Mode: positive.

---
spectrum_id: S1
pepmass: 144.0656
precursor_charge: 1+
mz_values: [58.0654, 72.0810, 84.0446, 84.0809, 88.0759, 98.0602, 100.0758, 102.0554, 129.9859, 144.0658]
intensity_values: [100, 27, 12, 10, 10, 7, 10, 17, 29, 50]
ann: ["C3H8N+ loss of C3H2O3", "C4H10N+ loss of C2O3", "C4H6NO+ loss of C2H4O2", null, "C4H10NO+ loss of C2O2", "C5H8NO+ loss of CH2O2", "C5H10NO+ loss of CO2", "C4H8NO2+ loss of C2H2O", null, "C6H10NO3+ precursor"]
ID: Ion formula C6H10NO3+; adduct and structure open. Retention time: 192 s.

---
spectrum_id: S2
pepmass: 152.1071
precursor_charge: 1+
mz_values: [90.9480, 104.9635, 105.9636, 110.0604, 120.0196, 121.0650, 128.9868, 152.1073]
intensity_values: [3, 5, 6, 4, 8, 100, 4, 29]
ann: [null, null, null, "C6H8NO+ loss of C3H6", null, "C8H9O+ loss of CH5N", null, "C9H14NO+ precursor"]
ID: Ion formula C9H14NO+; adduct and structure open. Retention time: 193 s.

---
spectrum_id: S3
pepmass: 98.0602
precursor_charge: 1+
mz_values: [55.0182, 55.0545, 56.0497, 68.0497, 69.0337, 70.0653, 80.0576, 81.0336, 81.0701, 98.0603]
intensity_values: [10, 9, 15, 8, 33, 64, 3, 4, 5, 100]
ann: ["C3H3O+ loss of C2H5N", "C4H7+ loss of HNCO", "C3H6N+ loss of C2H2O", "C4H6N+ loss of CH2O", "C4H5O+ loss of CH3N", "C4H8N+ loss of CO", null, "C5H5O+ loss of NH3", null, "C5H8NO+ precursor"]
ID: Ion formula C5H8NO+; adduct and structure open. Retention time: 213 s.

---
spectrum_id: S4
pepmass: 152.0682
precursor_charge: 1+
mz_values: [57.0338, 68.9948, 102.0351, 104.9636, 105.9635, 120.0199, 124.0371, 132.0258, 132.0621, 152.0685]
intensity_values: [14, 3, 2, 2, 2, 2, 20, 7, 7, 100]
ann: ["C3H5O+ loss of C3H6NNaO", "CH2NaO2+ loss of C5H9N", null, null, null, null, "C4H7NNaO2+ loss of C2H4", null, null, "C6H11NNaO2+ precursor"]
ID: Ion formula C6H11NNaO2+; adduct and structure open. This ion alone may not settle the call. Retention time: 244 s.

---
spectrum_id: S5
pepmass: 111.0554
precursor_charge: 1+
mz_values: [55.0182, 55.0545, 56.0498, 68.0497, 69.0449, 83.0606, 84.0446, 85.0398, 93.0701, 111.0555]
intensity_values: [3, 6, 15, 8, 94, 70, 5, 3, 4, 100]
ann: [null, "C4H7+ loss of CN2O", "C3H6N+ loss of C2HNO", "C4H6N+ loss of HNCO", "C3H5N2+ loss of C2H2O", "C4H7N2+ loss of CO", "C4H6NO+ loss of HCN", null, null, "C5H7N2O+ precursor"]
ID: Ion formula C5H7N2O+; adduct and structure open. Retention time: 296 s.

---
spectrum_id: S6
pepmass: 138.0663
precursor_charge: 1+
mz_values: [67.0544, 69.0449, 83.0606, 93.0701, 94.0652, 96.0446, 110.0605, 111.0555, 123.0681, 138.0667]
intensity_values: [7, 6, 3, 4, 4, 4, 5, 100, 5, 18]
ann: ["C5H7+ loss of CHN3O", "C3H5N2+ loss of C3H3NO", null, null, null, null, null, "C5H7N2O+ loss of HCN", null, "C6H8N3O+ precursor"]
ID: Ion formula C6H8N3O+; adduct and structure open. Retention time: 297 s.

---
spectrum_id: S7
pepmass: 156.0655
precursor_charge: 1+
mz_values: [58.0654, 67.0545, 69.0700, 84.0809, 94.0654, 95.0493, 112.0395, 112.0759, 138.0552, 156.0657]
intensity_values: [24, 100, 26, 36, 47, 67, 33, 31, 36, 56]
ann: ["C3H8N+ loss of C4H2O3", "C5H7+ loss of C2H3NO3", "C5H9+ loss of C2HNO3", "C5H10N+ loss of C2O3", "C6H8N+ loss of CH2O3", "C6H7O+ loss of CH3NO2", "C5H6NO2+ loss of C2H4O", "C6H10NO+ loss of CO2", "C7H8NO2+ loss of H2O", "C7H10NO3+ precursor"]
ID: Ion formula C7H10NO3+; adduct and structure open. Retention time: 312 s.

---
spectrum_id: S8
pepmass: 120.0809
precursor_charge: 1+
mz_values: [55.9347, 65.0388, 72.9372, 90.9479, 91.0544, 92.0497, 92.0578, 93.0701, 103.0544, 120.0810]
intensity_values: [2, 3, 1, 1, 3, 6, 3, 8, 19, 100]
ann: [null, "C5H5+ loss of C3H5N", null, null, "C7H7+ loss of CH3N", "C6H6N+ loss of C2H4", null, "C7H9+ loss of HCN", "C8H7+ loss of NH3", "C8H10N+ precursor"]
ID: Ion formula C8H10N+; adduct and structure open. May be an in-source fragment. Retention time: 374 s.

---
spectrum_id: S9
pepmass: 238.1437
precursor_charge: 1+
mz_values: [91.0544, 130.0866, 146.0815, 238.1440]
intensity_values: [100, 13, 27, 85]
ann: ["C7H7+", "C6H12NO2+", "C6H12NO3+ loss of C7H8", "C13H20NO3+ precursor"]
ID: Ion formula C13H20NO3+; adduct and structure open. Retention time: 409 s.

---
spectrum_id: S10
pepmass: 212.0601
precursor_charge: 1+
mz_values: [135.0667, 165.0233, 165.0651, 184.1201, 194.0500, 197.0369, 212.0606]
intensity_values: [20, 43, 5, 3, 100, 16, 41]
ann: ["C6H7N4+ loss of CH3NOS", "C6H5N4S+ loss of CH5NO", null, null, "C7H8N5S+ loss of H2O", "C6H7N5OS+•", "C7H10N5OS+ precursor"]
ID: Ion C7H10N5OS+, likely [M+H]+ of C7H9N5OS; structure open. Retention time: 493 s.
Candidates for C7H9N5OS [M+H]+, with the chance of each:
  Cn1cnc2c([S+](C)[O-])nc(N)nc21 (in silico) 12%
  other 88%

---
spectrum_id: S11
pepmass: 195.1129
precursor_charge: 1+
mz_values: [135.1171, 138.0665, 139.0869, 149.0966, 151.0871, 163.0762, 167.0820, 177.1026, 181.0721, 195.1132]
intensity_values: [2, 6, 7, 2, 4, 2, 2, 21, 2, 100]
ann: [null, null, "C7H11N2O+ loss of C3H4O", null, "C8H11N2O+ loss of C2H4O", null, "C8H11N2O2+ loss of C2H4", "C10H13N2O+ loss of H2O", null, "C10H15N2O2+ precursor"]
ID: Ion formula C10H15N2O2+; adduct and structure open. Retention time: 497 s.

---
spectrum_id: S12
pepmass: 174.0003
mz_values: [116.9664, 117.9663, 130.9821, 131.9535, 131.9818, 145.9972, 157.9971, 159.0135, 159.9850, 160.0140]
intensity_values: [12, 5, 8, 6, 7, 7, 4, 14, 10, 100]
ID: No confident match or formula. Retention time: 519 s.

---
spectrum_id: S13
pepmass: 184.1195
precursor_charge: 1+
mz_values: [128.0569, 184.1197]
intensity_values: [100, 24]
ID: Ion C7H14N5O+, likely [M+H]+ of C7H13N5O; structure open. Likely class: Triazines. Retention time: 541 s.
Candidates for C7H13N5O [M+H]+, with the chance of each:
  Terbutylazine-desethyl-2-hydroxy, CC(C)(C)Nc1nc(N)nc(O)n1 30%
  other 70%

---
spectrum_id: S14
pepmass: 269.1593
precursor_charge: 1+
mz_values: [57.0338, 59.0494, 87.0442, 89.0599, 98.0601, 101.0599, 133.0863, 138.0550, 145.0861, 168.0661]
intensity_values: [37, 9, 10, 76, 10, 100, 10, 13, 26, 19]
ann: ["C3H5O+", "C3H7O+", "C4H7O2+", "C4H9O2+", null, "C5H9O2+", "C6H13O3+", null, "C7H13O3+", null]
ID: Ion C11H25O7+, likely [M+H]+ of C11H24O7; structure open. Retention time: 546 s.
Candidates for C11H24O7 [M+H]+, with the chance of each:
  1,3-bis[2-(2-hydroxyethoxy)ethoxy]propan-2-ol, OCCOCCOCC(O)COCCOCCO 20%
  OCCOCCOCC(CO)OCCOCCO (in silico) 4%
  other 76%

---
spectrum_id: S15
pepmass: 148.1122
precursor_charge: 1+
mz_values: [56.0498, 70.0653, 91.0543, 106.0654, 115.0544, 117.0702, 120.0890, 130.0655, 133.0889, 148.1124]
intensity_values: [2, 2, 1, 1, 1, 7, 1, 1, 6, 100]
ann: ["C3H6N+ loss of C7H8", "C4H8N+ loss of C6H6", "C7H7+ loss of C3H7N", "C7H8N+ loss of C3H6", null, "C9H9+ loss of CH5N", null, null, null, "C10H14N+ precursor"]
ID: Ion formula C10H14N+; adduct and structure open. Retention time: 560 s.

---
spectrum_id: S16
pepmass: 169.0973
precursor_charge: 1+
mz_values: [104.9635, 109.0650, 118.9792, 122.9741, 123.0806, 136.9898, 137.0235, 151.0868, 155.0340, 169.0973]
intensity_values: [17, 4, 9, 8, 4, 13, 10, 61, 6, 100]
ann: [null, "C7H9O+ loss of CH4N2O", null, null, null, null, null, "C8H11N2O+ loss of H2O", null, "C8H13N2O2+ precursor"]
ID: Ion C8H13N2O2+, likely [M+H]+ of C8H12N2O2; structure open. Retention time: 572 s.

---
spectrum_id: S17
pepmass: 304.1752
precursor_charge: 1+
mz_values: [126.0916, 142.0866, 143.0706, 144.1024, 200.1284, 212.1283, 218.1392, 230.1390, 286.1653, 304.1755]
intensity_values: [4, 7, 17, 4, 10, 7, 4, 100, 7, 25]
ann: [null, "C7H12NO2+", "C7H11O3+", "C7H14NO2+", "C10H18NO3+", "C11H18NO3+ loss of C3H8O3", null, "C11H20NO4+ loss of C3H6O2", "C14H24NO5+ loss of H2O", "C14H26NO6+ precursor"]
ID: Ion C14H26NO6+, likely [M+H]+ of C14H25NO6; structure open. Retention time: 579 s.

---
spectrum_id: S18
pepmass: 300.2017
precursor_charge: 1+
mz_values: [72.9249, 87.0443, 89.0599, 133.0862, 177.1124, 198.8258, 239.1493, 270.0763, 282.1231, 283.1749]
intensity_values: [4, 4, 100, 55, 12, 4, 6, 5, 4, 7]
ann: [null, "C4H7O2+", "C4H9O2+", "C6H13O3+", null, null, "C10H23O6+ loss of C2H7NO", null, null, "C12H27O7+ loss of NH3"]
ID: Hexaethylene glycol, OCCOCCOCCOCCOCCOCCO or a close isomer (C12H26O7, [M+NH4]+). Likely class: Organooxygen compounds. Retention time: 582 s.
Candidates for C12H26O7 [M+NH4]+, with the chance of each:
  Hexaethylene glycol, OCCOCCOCCOCCOCCOCCO 46%
  other 54%

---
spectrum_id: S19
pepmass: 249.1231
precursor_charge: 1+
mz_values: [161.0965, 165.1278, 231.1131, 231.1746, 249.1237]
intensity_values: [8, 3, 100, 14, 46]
ann: ["C11H13O+ loss of C2H4N2O2", null, "C13H15N2O2+ loss of H2O", null, "C13H17N2O3+ precursor"]
ID: Ion C13H17N2O3+, likely [M+H]+ of C13H16N2O3; structure open. Retention time: 590 s.
Candidates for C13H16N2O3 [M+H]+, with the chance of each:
  CC1=C(N2CC2)C(=O)C(CCO)=C(N2CC2)C1=O 7%
  Cc1c(CO)c2c(n1C)C(=O)C=C(N(C)C)C2=O 7%
  other 86%

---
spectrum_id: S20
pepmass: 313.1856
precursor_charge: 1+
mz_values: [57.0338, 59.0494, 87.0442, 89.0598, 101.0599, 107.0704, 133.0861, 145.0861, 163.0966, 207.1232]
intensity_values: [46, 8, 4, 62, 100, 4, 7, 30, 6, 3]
ann: ["C3H5O+", "C3H7O+", "C4H7O2+", "C4H9O2+", "C5H9O2+", "C4H11O3+", "C6H13O3+", "C7H13O3+", "C7H15O4+", null]
ID: Ion C13H29O8+, likely [M+H]+ of C13H28O8; structure open. Retention time: 602 s.
Candidates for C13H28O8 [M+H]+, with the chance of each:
  OCCOCCOCCOCC(O)COCCOCCO (in silico) 13%
  OCCOCCOCCOCC(CO)OCCOCCO 8%
  OCCOCCOCC(COCCO)OCCOCCO 4%
  pentaerythritol ethoxylate (3/4 EO/OH), OCCOCC(COCCO)(COCCO)COCCO 3%
  other 72%

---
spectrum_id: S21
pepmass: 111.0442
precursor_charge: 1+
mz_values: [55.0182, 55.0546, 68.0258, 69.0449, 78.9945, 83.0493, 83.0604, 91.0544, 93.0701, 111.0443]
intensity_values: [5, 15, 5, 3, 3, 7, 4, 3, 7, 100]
ann: ["C3H3O+ loss of C3H4O", "C4H7+ loss of C2O2", null, null, null, "C5H7O+ loss of CO", null, null, null, "C6H7O2+ precursor"]
ID: Ion formula C6H7O2+; adduct and structure open. May be an in-source fragment. Retention time: 609 s.

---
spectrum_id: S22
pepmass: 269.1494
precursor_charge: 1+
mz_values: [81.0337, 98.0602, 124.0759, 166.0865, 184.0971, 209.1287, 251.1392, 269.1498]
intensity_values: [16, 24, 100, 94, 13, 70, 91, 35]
ann: ["C5H5O+", "C5H8NO+", "C7H10NO+", "C9H12NO2+", "C9H14NO3+ loss of C4H7NO", "C11H17N2O2+ loss of C2H4O2", "C13H19N2O3+ loss of H2O", "C13H21N2O4+ precursor"]
ID: Ion C13H21N2O4+, likely [M+H]+ of C13H20N2O4; structure open. Retention time: 610 s.
Candidates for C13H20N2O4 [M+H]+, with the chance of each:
  O=C(O)CC(CCN1CCCC1=O)N1CCCC1=O (in silico) 15%
  other 85%

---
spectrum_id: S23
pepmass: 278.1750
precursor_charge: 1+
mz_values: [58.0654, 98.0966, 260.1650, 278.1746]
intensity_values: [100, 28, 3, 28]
ann: ["C3H8N+", "C6H12N+", null, "C16H24NO3+ precursor"]
ID: Ion C16H24NO3+, likely [M+H]+ of C16H23NO3; structure open. Retention time: 612 s.
Candidates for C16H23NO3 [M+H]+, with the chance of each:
  CN(C)CC1CCCCC1(O)c1cccc(C(=O)O)c1 21%
  COc1cccc(C2(O)CC(=O)CCC2CN(C)C)c1 11%
  other 68%

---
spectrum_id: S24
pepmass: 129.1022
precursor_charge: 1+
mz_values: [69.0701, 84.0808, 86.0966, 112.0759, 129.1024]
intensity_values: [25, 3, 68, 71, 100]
ann: ["C5H9+ loss of CH4N2O", null, "C5H12N+ loss of HNCO", "C6H10NO+ loss of NH3", "C6H13N2O+ precursor"]
ID: Ion formula C6H13N2O+; adduct and structure open. Retention time: 622 s.

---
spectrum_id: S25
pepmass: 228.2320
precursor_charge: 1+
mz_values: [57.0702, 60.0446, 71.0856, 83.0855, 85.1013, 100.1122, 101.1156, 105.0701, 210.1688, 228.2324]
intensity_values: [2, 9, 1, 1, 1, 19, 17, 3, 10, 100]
ann: ["C4H9+", "C2H6NO+", "C5H11+", "C6H11+", "C6H13+", "C6H14N+", null, null, null, "C14H30NO+ precursor"]
ID: Ion C14H30NO+, likely [M+H]+ of C14H29NO; structure open. Retention time: 622 s.
Candidates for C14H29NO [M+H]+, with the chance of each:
  N-dodecylacetamide, CCCCCCCCCCCCNC(C)=O 35%
  other 65%

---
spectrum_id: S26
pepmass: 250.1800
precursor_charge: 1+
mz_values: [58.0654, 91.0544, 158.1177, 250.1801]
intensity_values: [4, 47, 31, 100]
ann: ["C3H8N+", "C7H7+", "C8H16NO2+ loss of C7H8", "C15H24NO2+ precursor"]
ID: Ion C15H24NO2+, likely [M]+ of C15H24NO2; structure open. Retention time: 625 s.
Candidates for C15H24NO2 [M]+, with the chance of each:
  C[N+](C)(CCCCCC(=O)O)Cc1ccccc1 (in silico) 23%
  other 77%

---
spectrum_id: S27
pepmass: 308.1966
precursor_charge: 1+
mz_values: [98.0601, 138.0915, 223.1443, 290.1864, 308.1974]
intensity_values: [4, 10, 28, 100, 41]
ann: [null, "C8H12NO+", "C12H19N2O2+ loss of C4H7NO", "C16H24N3O2+ loss of H2O", "C16H26N3O3+ precursor"]
ID: Ion formula C16H26N3O3+; adduct and structure open. Retention time: 626 s.

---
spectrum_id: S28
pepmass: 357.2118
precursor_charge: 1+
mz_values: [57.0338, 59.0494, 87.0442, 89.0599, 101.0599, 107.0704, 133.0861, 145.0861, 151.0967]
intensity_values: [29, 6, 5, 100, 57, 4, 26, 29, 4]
ann: ["C3H5O+", "C3H7O+", "C4H7O2+", "C4H9O2+", "C5H9O2+", null, "C6H13O3+", "C7H13O3+", "C6H15O4+"]
ID: Ion C15H33O9+, likely [M+H]+ of C15H32O9; structure open. Retention time: 641 s.
Candidates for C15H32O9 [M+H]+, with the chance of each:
  1,3-bis[2-[2-(2-hydroxyethoxy)ethoxy]ethoxy]propan-2-ol, OCCOCCOCCOCC(O)COCCOCCOCCO 16%
  other 84%

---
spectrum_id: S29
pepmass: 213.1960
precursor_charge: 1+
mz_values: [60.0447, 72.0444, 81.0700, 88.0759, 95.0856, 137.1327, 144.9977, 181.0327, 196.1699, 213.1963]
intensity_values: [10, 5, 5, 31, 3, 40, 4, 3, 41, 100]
ann: ["C2H6NO+", "C3H6NO+", "C6H9+", "C4H10NO+", "C7H11+", "C10H17+ loss of C2H8N2O", null, null, "C12H22NO+ loss of NH3", "C12H25N2O+ precursor"]
ID: Ion formula C12H25N2O+; adduct and structure open. Retention time: 644 s.

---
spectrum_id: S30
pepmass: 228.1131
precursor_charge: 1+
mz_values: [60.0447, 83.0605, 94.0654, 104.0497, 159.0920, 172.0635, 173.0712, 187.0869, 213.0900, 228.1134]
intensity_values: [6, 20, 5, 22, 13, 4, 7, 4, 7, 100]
ann: ["C2H6NO+", "C4H7N2+", "C6H8N+", "C7H6N+", "C10H11N2+ loss of C3H3NO", "C10H8N2O+•", "C10H9N2O+ loss of C3H5N", "C11H11N2O+ loss of C2H3N", "C12H11N3O+•", "C13H14N3O+ precursor"]
ID: Ion formula C13H14N3O+; adduct and structure open. Retention time: 653 s.

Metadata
Instrument: Q Exactive HF
This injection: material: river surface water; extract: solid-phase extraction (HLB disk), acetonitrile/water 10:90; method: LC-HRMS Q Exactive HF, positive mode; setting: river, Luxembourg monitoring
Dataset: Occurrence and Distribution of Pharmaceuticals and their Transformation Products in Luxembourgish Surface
